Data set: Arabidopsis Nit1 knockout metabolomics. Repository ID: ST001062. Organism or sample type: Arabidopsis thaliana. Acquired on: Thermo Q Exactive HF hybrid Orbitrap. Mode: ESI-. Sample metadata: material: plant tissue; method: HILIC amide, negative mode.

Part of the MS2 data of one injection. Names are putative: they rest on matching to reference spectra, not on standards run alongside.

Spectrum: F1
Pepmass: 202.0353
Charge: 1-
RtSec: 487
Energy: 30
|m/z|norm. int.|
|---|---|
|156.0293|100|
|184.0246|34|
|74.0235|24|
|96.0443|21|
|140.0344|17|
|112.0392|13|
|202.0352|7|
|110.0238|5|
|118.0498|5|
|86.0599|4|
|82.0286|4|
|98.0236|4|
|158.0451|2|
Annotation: Ion formula C7H8NO6-; adduct and structure open. Class: Carboxylic acids and derivatives. Confidence 1.00.

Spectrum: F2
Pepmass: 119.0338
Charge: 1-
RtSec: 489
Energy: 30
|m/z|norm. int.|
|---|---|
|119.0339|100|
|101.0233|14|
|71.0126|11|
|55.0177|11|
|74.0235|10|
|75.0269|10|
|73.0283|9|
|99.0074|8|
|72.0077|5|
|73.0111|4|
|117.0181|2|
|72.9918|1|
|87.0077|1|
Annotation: Ion formula C4H7O4-; adduct and structure open. Confidence 0.92.

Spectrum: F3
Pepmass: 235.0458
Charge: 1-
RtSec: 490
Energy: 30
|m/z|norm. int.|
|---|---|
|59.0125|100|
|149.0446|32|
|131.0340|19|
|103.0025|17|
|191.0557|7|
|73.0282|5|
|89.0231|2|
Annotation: Ion C8H11O8-, likely [M-H]- of C8H12O8; structure open. Confidence 0.90.

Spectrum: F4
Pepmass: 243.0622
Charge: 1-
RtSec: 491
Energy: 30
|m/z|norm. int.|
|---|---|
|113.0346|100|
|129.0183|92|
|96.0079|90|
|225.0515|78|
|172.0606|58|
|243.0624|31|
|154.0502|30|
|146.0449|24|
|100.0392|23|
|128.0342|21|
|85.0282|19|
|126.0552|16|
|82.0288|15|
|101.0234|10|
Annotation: Ion C9H11N2O6-, likely [M-H]- of C9H12N2O6; structure open. Class: Carboxylic acids and derivatives. Confidence 1.00.

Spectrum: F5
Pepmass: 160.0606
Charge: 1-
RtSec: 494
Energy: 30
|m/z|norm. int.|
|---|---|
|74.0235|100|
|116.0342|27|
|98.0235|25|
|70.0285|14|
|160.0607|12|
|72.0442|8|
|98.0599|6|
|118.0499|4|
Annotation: [M-H]- of C6H11NO4; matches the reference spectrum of C(=O)(O)C(N=C(C)O)C(C)O.

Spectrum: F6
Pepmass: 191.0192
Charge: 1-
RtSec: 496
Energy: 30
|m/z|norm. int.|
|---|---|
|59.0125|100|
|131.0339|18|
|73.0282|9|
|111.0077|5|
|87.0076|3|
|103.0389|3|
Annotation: Ion C6H7O7-, likely [M-H]- of C6H8O7; structure open. Confidence 1.00.
Possible structures for C6H8O7 [M-H]- (probability): Citric acid, O=C(O)CC(O)(CC(=O)O)C(=O)O 0.26; O=C(O)C(=O)C(=O)C(O)C(O)CO 0.12; 4,5,6-trihydroxy-3-oxooxane-2-carboxylic acid, O=C(O)C1OC(O)C(O)C(O)C1=O 0.04; none of these 0.58

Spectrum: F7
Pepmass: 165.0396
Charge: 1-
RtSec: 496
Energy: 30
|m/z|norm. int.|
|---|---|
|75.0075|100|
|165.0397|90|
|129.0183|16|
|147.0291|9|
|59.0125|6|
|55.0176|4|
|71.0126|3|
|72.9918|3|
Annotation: Ion formula C5H9O6-; adduct and structure open. Class: Organooxygen compounds. Confidence 1.00.

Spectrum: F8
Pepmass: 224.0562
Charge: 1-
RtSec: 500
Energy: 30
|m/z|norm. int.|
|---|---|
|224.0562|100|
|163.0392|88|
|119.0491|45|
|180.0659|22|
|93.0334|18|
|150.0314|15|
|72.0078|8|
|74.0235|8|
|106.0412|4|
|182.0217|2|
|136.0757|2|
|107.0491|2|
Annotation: Ion formula C10H10NO5-; adduct and structure open. Class: Carboxylic acids and derivatives. Confidence 1.00.

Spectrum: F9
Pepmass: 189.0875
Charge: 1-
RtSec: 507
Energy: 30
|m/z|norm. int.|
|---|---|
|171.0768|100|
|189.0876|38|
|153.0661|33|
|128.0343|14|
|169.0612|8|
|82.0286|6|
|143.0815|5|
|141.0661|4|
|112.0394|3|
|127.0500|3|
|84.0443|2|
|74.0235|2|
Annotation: Ion formula C7H13N2O4-; adduct and structure open. Class: Carboxylic acids and derivatives. Confidence 1.00.

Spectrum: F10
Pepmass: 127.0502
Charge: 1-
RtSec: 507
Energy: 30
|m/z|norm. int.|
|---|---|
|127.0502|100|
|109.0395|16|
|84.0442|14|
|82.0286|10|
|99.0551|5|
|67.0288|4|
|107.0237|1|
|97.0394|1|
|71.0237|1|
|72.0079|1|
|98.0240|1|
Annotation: Ion formula C5H7N2O2-; adduct and structure open. Confidence 1.00.

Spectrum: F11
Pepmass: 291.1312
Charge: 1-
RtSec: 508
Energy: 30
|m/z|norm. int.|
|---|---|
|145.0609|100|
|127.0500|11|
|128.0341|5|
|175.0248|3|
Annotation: Ion formula C10H19N4O6-; adduct and structure open. Class: Carboxylic acids and derivatives. Confidence 1.00.

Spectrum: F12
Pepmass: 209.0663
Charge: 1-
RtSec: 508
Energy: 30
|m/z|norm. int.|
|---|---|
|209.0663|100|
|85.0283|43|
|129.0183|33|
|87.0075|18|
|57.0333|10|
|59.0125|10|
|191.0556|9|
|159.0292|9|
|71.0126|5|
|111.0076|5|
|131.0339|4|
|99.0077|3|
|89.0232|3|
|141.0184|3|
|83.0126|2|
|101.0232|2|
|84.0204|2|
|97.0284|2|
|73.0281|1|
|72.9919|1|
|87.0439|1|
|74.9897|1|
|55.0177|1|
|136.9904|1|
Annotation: Ion C7H13O7-, likely [M-H]- of C7H14O7; structure open. Confidence 0.99.
Possible structures for C7H14O7 [M-H]- (probability): 2,4,5,6-tetrahydroxy-3-methoxyhexanoic acid, COC(C(O)C(=O)O)C(O)C(O)CO (in silico) 0.12; COC(CO)C(O)C(O)C(O)C(=O)O (in silico) 0.03; none of these 0.85

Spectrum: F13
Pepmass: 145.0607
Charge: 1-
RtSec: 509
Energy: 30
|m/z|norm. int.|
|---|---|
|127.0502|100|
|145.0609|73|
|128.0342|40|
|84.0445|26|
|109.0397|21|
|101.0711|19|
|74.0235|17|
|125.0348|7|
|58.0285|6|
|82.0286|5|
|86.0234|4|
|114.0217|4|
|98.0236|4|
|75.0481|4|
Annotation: C5H10N2O3, seen as [M-H]-. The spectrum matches Glutamine, N=C(O)CCC(N)C(=O)O (MSI level 2). Alternative with the same formula: Ala-gly (CC(N)C(=O)NCC(=O)O). Class: Organic acids and derivatives / Carboxylic acids and derivatives.

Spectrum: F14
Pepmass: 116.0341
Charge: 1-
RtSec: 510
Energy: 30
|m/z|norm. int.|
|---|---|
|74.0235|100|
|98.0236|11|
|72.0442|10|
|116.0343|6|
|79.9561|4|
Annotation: Formula only (level 4): ion C4H6NO3-; adduct uncertain.

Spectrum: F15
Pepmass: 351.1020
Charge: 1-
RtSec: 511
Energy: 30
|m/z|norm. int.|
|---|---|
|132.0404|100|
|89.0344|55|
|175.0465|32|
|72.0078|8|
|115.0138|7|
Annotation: Ion formula C8H15N8O8-; adduct and structure open. Class: Carboxylic acids and derivatives. Confidence 0.99.

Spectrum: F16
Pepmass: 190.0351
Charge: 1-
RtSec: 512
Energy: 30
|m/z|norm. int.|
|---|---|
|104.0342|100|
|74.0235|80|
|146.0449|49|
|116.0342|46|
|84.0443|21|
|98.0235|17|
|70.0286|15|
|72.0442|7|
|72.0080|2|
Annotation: Ion C6H8NO6-, likely [M-H]- of C6H9NO6; structure open. Class: Carboxylic acids and derivatives. Confidence 0.99.
Possible structures for C6H9NO6 [M-H]- (probability): O=C(O)CC(=O)NC(CO)C(=O)O (in silico) 0.20; none of these 0.80

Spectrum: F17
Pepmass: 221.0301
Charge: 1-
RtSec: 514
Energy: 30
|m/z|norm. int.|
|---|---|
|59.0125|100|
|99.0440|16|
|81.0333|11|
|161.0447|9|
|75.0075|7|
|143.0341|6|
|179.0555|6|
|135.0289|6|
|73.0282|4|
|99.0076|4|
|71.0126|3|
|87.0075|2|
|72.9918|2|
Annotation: Ion formula C7H9O8-; adduct and structure open. Confidence 0.97.

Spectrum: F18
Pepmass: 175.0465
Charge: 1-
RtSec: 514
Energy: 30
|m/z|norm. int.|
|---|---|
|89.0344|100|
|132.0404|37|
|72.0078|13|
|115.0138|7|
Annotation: [M-H]- of C4H8N4O4: Allantoic acid, NC(=O)NC(NC(N)=O)C(=O)O. Class: Carboxylic acids and derivatives. Confidence 0.91.
Possible structures for C4H8N4O4 [M-H]- (probability): Allantoic acid, NC(=O)NC(NC(N)=O)C(=O)O 0.91; none of these 0.09
